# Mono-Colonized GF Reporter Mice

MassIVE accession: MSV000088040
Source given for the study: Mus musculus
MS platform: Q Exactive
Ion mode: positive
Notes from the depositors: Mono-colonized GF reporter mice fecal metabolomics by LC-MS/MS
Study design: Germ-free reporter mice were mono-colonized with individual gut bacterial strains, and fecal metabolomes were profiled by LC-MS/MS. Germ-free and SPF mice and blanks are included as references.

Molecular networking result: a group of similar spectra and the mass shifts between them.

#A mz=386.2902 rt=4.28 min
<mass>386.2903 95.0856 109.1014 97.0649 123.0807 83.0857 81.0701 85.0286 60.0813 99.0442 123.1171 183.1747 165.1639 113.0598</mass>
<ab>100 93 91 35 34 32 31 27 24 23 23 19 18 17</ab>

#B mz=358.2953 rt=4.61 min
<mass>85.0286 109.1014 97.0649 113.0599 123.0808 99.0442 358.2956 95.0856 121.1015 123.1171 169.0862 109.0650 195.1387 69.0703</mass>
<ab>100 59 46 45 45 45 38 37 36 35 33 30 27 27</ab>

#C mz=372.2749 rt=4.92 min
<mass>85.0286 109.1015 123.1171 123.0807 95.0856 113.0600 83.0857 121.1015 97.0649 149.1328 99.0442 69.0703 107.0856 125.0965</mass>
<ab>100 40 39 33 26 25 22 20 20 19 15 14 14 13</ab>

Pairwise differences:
C = B +O -H2 (13.9796)
A = B +CO (27.9949)

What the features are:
C: Peaks explained: 109.1015 C8H13+, 85.0286 C4H5O2+. acylcarnitine; CAR 13:1;O; C20H37NO5; [M+H]+.
B: acylcarnitine; CAR 13:0; C20H39NO4; [M+H]+. Branching and the place of the chain on the backbone are not determined.
A: Fragment formulas: 109.1014 C8H13+, 95.0856 C7H11+. The ion is C21H40NO5+. Confidence 0.94.
